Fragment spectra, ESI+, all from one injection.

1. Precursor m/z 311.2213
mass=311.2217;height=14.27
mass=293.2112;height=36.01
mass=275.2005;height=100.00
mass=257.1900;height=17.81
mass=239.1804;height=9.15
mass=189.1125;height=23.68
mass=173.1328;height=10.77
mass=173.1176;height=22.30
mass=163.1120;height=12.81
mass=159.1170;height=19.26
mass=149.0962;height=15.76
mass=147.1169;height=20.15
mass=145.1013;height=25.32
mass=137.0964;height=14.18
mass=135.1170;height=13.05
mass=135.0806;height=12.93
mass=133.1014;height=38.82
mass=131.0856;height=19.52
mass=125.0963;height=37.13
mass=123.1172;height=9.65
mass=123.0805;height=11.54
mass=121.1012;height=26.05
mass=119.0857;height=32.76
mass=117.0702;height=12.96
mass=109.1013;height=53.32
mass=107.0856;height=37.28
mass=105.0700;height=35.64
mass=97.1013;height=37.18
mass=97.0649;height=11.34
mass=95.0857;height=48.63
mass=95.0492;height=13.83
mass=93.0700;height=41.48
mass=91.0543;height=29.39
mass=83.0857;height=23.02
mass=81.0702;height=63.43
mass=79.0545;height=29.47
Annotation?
Ion formula C18H31O4+; adduct and structure open. (p = 1.00). RT = 9.7 min.
Annotated peaks: 79.0545 C6H7+ | 81.0702 C6H9+ | 83.0857 C6H11+ | 91.0543 C7H7+ | 93.0700 C7H9+ | 95.0492 C6H7O+ | 95.0857 C7H11+ | 97.0649 C6H9O+ | 97.1013 C7H13+ | 105.0700 C8H9+ | 107.0856 C8H11+ | 109.1013 C8H13+ | 117.0702 C9H9+ | 119.0857 C9H11+ | 121.1012 C9H13+ | 123.0805 C8H11O+ | 123.1172 C9H15+ | 125.0963 C8H13O+ | 131.0856 C10H11+ | 133.1014 C10H13+ | 135.0806 C9H11O+ | 135.1170 C10H15+ | 137.0964 C9H13O+ | 145.1013 C11H13+ | 147.1169 C11H15+ | 149.0962 C10H13O+ | 159.1170 C12H15+ | 163.1120 C11H15O+ | 173.1176 C9H17O3+ | 189.1125 C9H17O4+ | 239.1804 C18H23+ (loss of H8O4) | 257.1900 C18H25O+ (loss of 3 H2O) | 275.2005 C18H27O2+ (loss of 2 H2O) | 293.2112 C18H29O3+ (loss of H2O) | 311.2217 precursor

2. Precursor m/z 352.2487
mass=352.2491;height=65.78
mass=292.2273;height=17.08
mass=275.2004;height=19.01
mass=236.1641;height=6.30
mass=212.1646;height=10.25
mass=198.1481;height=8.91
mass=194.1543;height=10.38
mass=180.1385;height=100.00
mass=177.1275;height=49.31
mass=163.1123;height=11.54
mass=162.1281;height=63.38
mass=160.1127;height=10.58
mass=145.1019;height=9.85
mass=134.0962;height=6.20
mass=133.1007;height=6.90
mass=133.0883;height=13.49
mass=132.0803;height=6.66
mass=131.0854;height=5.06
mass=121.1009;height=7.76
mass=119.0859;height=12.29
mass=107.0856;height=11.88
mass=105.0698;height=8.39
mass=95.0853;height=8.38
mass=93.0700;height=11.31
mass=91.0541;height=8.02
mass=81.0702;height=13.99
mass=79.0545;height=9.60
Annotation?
Ion formula probably C20H34NO4+. (p = 0.78). RT = 9.7 min.
Annotated peaks: 79.0545 C6H7+ | 81.0702 C6H9+ | 91.0541 C7H7+ | 93.0700 C7H9+ | 95.0853 C7H11+ | 105.0698 C8H9+ | 107.0856 C8H11+ | 119.0859 C9H11+ | 121.1009 C9H13+ | 131.0854 C10H11+ | 132.0803 C9H10N+ | 133.1007 C10H13+ | 134.0962 C9H12N+ | 145.1019 C11H13+ | 160.1127 C11H14N+ | 162.1281 C11H16N+ | 163.1123 C11H15O+ | 177.1275 C12H17O+ | 180.1385 C11H18NO+ | 194.1543 C12H20NO+ | 212.1646 C12H22NO2+ | 236.1641 C14H22NO2+ | 275.2004 C18H27O2+ (loss of C2H7NO2) | 292.2273 C18H30NO2+ (loss of C2H4O2) | 352.2491 precursor

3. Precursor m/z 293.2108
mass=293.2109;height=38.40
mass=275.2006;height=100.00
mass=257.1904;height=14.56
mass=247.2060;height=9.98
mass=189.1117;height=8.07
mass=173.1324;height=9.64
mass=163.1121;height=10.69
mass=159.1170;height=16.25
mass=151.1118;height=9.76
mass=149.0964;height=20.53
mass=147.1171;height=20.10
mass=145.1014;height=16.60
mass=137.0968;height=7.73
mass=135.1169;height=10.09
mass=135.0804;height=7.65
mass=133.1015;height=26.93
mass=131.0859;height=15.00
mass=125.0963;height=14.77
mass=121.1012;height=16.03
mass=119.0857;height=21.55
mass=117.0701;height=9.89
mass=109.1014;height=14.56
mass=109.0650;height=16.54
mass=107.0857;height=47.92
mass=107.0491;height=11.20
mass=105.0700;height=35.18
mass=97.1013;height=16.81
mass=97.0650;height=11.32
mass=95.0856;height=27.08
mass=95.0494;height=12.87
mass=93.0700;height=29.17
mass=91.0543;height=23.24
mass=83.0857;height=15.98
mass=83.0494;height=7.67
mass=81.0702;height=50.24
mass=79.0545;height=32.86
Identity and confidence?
Ion formula C18H29O3+; adduct and structure open. Class: Fatty Acyls. (p = 1.00). RT = 9.7 min.
Annotated peaks: 79.0545 C6H7+ | 81.0702 C6H9+ | 83.0494 C5H7O+ | 83.0857 C6H11+ | 91.0543 C7H7+ | 93.0700 C7H9+ | 95.0494 C6H7O+ | 95.0856 C7H11+ | 97.0650 C6H9O+ | 97.1013 C7H13+ | 105.0700 C8H9+ | 107.0491 C7H7O+ | 107.0857 C8H11+ | 109.0650 C7H9O+ | 109.1014 C8H13+ | 117.0701 C9H9+ | 119.0857 C9H11+ | 121.1012 C9H13+ | 125.0963 C8H13O+ | 131.0859 C10H11+ | 133.1015 C10H13+ | 135.0804 C9H11O+ | 135.1169 C10H15+ | 137.0968 C9H13O+ | 145.1014 C11H13+ | 147.1171 C11H15+ | 149.0964 C10H13O+ | 151.1118 C10H15O+ | 159.1170 C12H15+ | 163.1121 C11H15O+ | 173.1324 C13H17+ | 247.2060 C17H27O+ (loss of CH2O2) | 257.1904 C18H25O+ (loss of 2 H2O) | 275.2006 C18H27O2+ (loss of H2O) | 293.2109 precursor

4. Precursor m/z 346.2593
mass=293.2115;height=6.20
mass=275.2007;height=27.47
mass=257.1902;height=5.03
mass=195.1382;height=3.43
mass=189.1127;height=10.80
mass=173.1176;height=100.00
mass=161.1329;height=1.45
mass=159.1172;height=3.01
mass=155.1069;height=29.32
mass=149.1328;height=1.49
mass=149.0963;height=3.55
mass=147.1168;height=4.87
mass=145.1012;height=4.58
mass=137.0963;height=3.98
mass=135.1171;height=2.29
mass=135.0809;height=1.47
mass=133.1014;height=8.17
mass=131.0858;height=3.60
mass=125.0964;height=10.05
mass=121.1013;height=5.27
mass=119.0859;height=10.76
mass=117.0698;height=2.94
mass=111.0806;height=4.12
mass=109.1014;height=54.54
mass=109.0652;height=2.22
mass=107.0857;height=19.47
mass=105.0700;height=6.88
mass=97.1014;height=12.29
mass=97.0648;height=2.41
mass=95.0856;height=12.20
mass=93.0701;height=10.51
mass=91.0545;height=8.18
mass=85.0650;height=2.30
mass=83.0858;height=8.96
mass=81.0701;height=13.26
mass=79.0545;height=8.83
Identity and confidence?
Ion C18H36NO5+, likely [M+NH4]+ of C18H32O5; structure open. (p = 0.97). RT = 9.7 min.
Annotated peaks: 79.0545 C6H7+ | 81.0701 C6H9+ | 83.0858 C6H11+ | 91.0545 C7H7+ | 93.0701 C7H9+ | 95.0856 C7H11+ | 97.1014 C7H13+ | 105.0700 C8H9+ | 107.0857 C8H11+ | 109.1014 C8H13+ | 111.0806 C7H11O+ | 119.0859 C9H11+ | 121.1013 C9H13+ | 125.0964 C8H13O+ | 133.1014 C10H13+ | 145.1012 C11H13+ | 147.1168 C11H15+ | 155.1069 C9H15O2+ | 173.1176 C9H17O3+ | 189.1127 C9H17O4+ | 257.1902 C18H25O+ (loss of H11NO4) | 275.2007 C18H27O2+ (loss of H9NO3) | 293.2115 C18H29O3+ (loss of 2 H2O + NH3)

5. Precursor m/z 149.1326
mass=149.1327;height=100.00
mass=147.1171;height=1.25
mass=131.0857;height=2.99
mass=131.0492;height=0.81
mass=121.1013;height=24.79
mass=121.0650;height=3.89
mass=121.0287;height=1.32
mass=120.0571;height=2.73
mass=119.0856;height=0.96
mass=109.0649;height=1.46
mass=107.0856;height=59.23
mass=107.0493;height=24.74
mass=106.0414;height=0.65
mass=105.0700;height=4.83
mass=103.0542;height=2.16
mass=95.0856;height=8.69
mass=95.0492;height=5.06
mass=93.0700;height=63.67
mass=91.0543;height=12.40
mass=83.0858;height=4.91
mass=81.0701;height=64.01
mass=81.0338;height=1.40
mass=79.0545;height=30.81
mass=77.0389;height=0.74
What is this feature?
Ion formula C11H17+; adduct and structure open. (p = 1.00). RT = 9.7 min.
Annotated peaks: 79.0545 C6H7+ (loss of C5H10) | 81.0701 C6H9+ (loss of C5H8) | 83.0858 C6H11+ (loss of C5H6) | 91.0543 C7H7+ (loss of C4H10) | 93.0700 C7H9+ (loss of C4H8) | 95.0856 C7H11+ (loss of C4H6) | 105.0700 C8H9+ (loss of C3H8) | 107.0856 C8H11+ (loss of C3H6) | 121.1013 C9H13+ (loss of C2H4) | 149.1327 precursor

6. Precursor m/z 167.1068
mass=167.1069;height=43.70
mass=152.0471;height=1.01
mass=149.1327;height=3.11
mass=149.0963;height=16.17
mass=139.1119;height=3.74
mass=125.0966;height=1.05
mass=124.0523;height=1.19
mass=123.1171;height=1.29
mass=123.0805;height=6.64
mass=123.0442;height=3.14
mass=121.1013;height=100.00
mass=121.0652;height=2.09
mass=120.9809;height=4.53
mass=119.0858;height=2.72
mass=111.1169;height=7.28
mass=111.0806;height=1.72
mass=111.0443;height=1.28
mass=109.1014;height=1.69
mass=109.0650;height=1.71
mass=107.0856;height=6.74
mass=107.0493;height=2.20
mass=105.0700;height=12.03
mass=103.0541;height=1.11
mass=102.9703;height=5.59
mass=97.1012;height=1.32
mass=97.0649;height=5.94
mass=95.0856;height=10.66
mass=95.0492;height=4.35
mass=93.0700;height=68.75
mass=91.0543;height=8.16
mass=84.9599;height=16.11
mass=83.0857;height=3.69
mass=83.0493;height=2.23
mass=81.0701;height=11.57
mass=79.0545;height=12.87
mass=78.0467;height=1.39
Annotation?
Ion formula C10H15O2+; adduct and structure open. (p = 1.00). RT = 9.8 min.
Annotated peaks: 79.0545 C6H7+ (loss of C4H8O2) | 81.0701 C6H9+ (loss of C4H6O2) | 91.0543 C7H7+ (loss of C3H8O2) | 93.0700 C7H9+ (loss of C3H6O2) | 95.0492 C6H7O+ (loss of C4H8O) | 95.0856 C7H11+ (loss of C3H4O2) | 97.0649 C6H9O+ (loss of C4H6O) | 105.0700 C8H9+ (loss of C2H6O2) | 107.0856 C8H11+ (loss of C2H4O2) | 111.1169 C8H15+ (loss of C2O2) | 121.1013 C9H13+ (loss of CH2O2) | 123.0805 C8H11O+ (loss of C2H4O) | 149.0963 C10H13O+ (loss of H2O) | 167.1069 precursor

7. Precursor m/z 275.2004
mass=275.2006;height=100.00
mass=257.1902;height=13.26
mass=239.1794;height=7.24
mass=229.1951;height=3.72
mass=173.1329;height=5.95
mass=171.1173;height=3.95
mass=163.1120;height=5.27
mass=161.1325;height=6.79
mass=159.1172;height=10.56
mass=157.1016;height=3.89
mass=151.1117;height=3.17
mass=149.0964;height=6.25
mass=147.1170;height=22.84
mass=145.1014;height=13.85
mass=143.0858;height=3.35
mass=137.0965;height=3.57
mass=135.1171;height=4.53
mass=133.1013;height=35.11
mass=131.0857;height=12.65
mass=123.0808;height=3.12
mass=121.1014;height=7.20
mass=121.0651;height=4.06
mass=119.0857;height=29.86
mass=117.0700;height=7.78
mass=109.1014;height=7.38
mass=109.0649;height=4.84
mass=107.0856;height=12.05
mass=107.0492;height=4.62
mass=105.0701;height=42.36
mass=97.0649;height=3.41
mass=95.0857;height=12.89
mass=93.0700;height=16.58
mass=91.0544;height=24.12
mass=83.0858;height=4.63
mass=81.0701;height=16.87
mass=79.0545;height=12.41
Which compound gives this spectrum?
Ion formula C18H27O2+; adduct and structure open. Class: Fatty Acyls. (p = 1.00). RT = 9.8 min.
Annotated peaks: 79.0545 C6H7+ | 81.0701 C6H9+ | 83.0858 C6H11+ | 91.0544 C7H7+ | 93.0700 C7H9+ | 95.0857 C7H11+ | 97.0649 C6H9O+ | 105.0701 C8H9+ | 107.0492 C7H7O+ | 107.0856 C8H11+ | 109.0649 C7H9O+ | 109.1014 C8H13+ | 117.0700 C9H9+ | 119.0857 C9H11+ | 121.0651 C8H9O+ | 121.1014 C9H13+ | 123.0808 C8H11O+ | 131.0857 C10H11+ | 133.1013 C10H13+ | 135.1171 C10H15+ | 137.0965 C9H13O+ | 143.0858 C11H11+ | 145.1014 C11H13+ | 147.1170 C11H15+ | 149.0964 C10H13O+ | 151.1117 C10H15O+ | 157.1016 C12H13+ | 159.1172 C12H15+ | 161.1325 C12H17+ | 163.1120 C11H15O+ | 171.1173 C13H15+ | 173.1329 C13H17+ | 229.1951 C17H25+ (loss of CH2O2) | 239.1794 C18H23+ (loss of 2 H2O) | 257.1902 C18H25O+ (loss of H2O) | 275.2006 precursor

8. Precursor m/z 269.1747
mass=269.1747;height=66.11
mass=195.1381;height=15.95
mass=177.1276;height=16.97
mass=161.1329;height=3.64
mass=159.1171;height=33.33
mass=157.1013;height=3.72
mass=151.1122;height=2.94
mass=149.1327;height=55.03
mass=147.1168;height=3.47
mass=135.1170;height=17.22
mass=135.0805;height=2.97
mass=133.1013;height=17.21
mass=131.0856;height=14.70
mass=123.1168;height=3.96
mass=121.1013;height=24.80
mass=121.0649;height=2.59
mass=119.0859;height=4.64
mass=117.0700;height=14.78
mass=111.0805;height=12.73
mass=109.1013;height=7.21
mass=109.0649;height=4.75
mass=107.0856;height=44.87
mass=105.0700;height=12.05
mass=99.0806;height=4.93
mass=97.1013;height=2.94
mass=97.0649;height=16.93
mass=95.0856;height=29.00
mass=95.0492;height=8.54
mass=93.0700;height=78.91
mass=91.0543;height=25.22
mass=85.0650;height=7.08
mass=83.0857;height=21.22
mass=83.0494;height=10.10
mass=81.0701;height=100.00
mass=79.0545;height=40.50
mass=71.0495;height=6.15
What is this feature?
Ion formula C15H25O4+; adduct and structure open. (p = 1.00). RT = 9.8 min.
Annotated peaks: 71.0495 C4H7O+ | 79.0545 C6H7+ | 81.0701 C6H9+ | 83.0494 C5H7O+ | 83.0857 C6H11+ | 85.0650 C5H9O+ | 91.0543 C7H7+ | 93.0700 C7H9+ | 95.0492 C6H7O+ | 95.0856 C7H11+ | 97.0649 C6H9O+ | 99.0806 C6H11O+ | 105.0700 C8H9+ | 107.0856 C8H11+ | 109.0649 C7H9O+ | 109.1013 C8H13+ | 111.0805 C7H11O+ | 117.0700 C9H9+ | 119.0859 C9H11+ | 121.1013 C9H13+ | 131.0856 C10H11+ | 133.1013 C10H13+ | 135.1170 C10H15+ | 149.1327 C11H17+ | 159.1171 C12H15+ | 177.1276 C12H17O+ (loss of C3H8O3) | 195.1381 C12H19O2+ (loss of C3H6O2) | 269.1747 precursor

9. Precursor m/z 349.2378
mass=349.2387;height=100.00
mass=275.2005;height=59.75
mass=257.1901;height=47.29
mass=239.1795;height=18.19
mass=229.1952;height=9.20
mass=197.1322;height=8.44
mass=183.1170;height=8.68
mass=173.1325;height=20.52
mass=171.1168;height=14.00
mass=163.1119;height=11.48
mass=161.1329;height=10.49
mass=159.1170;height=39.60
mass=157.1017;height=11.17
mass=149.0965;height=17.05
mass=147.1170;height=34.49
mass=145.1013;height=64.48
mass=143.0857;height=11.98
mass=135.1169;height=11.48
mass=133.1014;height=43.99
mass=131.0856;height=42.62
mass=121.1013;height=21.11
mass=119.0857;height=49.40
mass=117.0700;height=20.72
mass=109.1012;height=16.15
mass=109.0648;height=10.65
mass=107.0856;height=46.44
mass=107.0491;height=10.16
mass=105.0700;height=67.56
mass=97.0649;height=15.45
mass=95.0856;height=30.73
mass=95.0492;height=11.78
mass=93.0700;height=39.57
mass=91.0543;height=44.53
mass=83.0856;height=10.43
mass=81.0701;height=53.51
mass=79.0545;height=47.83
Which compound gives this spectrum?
Ion formula C21H33O4+; adduct and structure open. (p = 1.00). RT = 9.8 min.
Annotated peaks: 79.0545 C6H7+ | 81.0701 C6H9+ | 83.0856 C6H11+ | 91.0543 C7H7+ | 93.0700 C7H9+ | 95.0492 C6H7O+ | 95.0856 C7H11+ | 97.0649 C6H9O+ | 105.0700 C8H9+ | 107.0491 C7H7O+ | 107.0856 C8H11+ | 109.0648 C7H9O+ | 109.1012 C8H13+ | 117.0700 C9H9+ | 119.0857 C9H11+ | 121.1013 C9H13+ | 131.0856 C10H11+ | 133.1014 C10H13+ | 135.1169 C10H15+ | 143.0857 C11H11+ | 145.1013 C11H13+ | 147.1170 C11H15+ | 149.0965 C10H13O+ | 157.1017 C12H13+ | 159.1170 C12H15+ | 161.1329 C12H17+ | 163.1119 C11H15O+ | 171.1168 C13H15+ | 173.1325 C13H17+ | 183.1170 C14H15+ | 229.1952 C17H25+ | 239.1795 C18H23+ | 257.1901 C18H25O+ (loss of C3H8O3) | 275.2005 C18H27O2+ (loss of C3H6O2) | 349.2387 precursor

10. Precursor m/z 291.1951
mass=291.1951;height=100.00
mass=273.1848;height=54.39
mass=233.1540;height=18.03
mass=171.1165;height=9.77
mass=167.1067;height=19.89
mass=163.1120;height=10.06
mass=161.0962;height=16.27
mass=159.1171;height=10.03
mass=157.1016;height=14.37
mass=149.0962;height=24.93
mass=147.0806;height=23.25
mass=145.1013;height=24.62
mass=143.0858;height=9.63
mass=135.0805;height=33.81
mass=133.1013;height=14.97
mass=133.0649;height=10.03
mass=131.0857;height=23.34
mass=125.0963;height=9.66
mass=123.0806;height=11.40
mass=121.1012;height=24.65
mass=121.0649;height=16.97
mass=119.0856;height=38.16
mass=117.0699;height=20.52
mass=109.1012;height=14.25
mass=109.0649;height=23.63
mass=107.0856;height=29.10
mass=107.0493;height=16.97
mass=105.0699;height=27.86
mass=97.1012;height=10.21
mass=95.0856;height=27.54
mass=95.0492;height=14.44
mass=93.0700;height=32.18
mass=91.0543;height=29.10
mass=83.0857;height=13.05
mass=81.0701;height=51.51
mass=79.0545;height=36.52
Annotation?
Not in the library, but it fragments like 8-[3-oxo-2-[(E)-pent-2-enyl]cyclopenten-1-yl]octanoic acid (CCC=CCC1=C(CCCCCCCC(=O)O)CCC1=O) offset by -2.0157 = -H2. Formula C18H26O3, [M+H]+. Reads as two fewer hydrogens (one more ring or double bond). The formula is firmer than the structure. RT = 9.8 min.
Annotated peaks: 79.0545 C6H7+ | 81.0701 C6H9+ | 91.0543 C7H7+ | 93.0700 C7H9+ | 95.0492 C6H7O+ | 95.0856 C7H11+ | 105.0699 C8H9+ | 107.0493 C7H7O+ | 107.0856 C8H11+ | 109.0649 C7H9O+ | 109.1012 C8H13+ | 117.0699 C9H9+ | 119.0856 C9H11+ | 121.0649 C8H9O+ | 121.1012 C9H13+ | 123.0806 C8H11O+ | 131.0857 C10H11+ | 133.0649 C9H9O+ | 133.1013 C10H13+ | 135.0805 C9H11O+ | 143.0858 C11H11+ | 145.1013 C11H13+ | 147.0806 C10H11O+ | 149.0962 C10H13O+ | 157.1016 C12H13+ | 159.1171 C12H15+ | 161.0962 C11H13O+ | 163.1120 C11H15O+ | 171.1165 C13H15+ | 233.1540 C15H21O2+ (loss of C3H6O) | 273.1848 C18H25O2+ (loss of H2O) | 291.1951 precursor

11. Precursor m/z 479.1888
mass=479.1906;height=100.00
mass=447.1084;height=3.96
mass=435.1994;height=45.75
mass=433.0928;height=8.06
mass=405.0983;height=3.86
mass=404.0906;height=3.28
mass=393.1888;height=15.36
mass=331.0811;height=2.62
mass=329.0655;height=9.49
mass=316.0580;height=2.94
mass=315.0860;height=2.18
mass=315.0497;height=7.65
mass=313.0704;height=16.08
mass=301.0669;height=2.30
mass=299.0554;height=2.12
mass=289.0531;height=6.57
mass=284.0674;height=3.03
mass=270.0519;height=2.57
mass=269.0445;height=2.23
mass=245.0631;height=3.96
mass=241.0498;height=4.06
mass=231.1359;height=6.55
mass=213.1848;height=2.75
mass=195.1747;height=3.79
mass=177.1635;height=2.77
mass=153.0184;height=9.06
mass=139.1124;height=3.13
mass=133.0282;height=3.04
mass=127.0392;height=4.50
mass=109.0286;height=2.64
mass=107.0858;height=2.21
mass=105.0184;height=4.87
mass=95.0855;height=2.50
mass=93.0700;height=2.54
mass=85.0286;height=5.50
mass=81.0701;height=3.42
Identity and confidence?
Ion C22H32NaO10+, likely [M+Na]+ of C22H32O10; structure open. (p = 0.99). RT = 9.8 min.
Annotated peaks: 81.0701 C6H9+ | 85.0286 C4H5O2+ | 93.0700 C7H9+ | 95.0855 C7H11+ | 105.0184 C3H5O4+ | 107.0858 C8H11+ | 109.0286 C6H5O2+ | 127.0392 C6H7O3+ | 133.0282 C8H5O2+ | 139.1124 C9H15O+ | 153.0184 C7H5O4+ | 177.1635 C13H21+ | 195.1747 C13H23O+ | 213.1848 C13H25O2+ | 231.1359 C13H20NaO2+ | 241.0498 C14H9O4+ | 245.0631 C8H14NaO7+ | 289.0531 C9H14NaO9+ | 393.1888 C19H30NaO7+ (loss of C3H2O3) | 435.1994 C21H32NaO8+ (loss of CO2) | 479.1906 precursor

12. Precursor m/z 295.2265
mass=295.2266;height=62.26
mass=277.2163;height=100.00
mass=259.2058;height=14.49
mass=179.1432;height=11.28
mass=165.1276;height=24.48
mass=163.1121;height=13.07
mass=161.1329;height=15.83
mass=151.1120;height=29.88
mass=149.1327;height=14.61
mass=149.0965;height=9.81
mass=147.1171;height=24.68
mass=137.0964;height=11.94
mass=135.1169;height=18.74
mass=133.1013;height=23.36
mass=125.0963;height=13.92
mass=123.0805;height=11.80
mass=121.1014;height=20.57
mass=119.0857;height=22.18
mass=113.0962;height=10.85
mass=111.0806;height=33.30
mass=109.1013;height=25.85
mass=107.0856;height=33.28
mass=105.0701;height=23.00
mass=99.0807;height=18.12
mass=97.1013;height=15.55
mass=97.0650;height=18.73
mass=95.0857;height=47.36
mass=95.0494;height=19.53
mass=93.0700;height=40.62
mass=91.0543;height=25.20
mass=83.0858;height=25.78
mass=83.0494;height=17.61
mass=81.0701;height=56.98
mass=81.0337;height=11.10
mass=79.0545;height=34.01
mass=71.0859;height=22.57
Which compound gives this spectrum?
Ion formula C18H31O3+; adduct and structure open. (p = 1.00). RT = 9.9 min.
Annotated peaks: 71.0859 C5H11+ | 79.0545 C6H7+ | 81.0337 C5H5O+ | 81.0701 C6H9+ | 83.0494 C5H7O+ | 83.0858 C6H11+ | 91.0543 C7H7+ | 93.0700 C7H9+ | 95.0494 C6H7O+ | 95.0857 C7H11+ | 97.0650 C6H9O+ | 97.1013 C7H13+ | 99.0807 C6H11O+ | 105.0701 C8H9+ | 107.0856 C8H11+ | 109.1013 C8H13+ | 111.0806 C7H11O+ | 113.0962 C7H13O+ | 119.0857 C9H11+ | 121.1014 C9H13+ | 123.0805 C8H11O+ | 125.0963 C8H13O+ | 133.1013 C10H13+ | 135.1169 C10H15+ | 137.0964 C9H13O+ | 147.1171 C11H15+ | 149.0965 C10H13O+ | 149.1327 C11H17+ | 151.1120 C10H15O+ | 161.1329 C12H17+ | 163.1121 C11H15O+ | 165.1276 C11H17O+ | 179.1432 C12H19O+ | 259.2058 C18H27O+ (loss of 2 H2O) | 277.2163 C18H29O2+ (loss of H2O) | 295.2266 precursor

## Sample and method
Species named by the depositors: Solanum lycopersicum
Instrument: Q Exactive
Study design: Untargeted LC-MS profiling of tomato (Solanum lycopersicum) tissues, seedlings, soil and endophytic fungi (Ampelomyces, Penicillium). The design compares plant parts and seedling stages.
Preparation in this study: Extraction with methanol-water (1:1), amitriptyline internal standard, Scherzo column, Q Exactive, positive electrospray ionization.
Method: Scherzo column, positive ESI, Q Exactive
Extract: methanol-water (1:1)
Title: Tomato Endophyte Positive Mode
Repository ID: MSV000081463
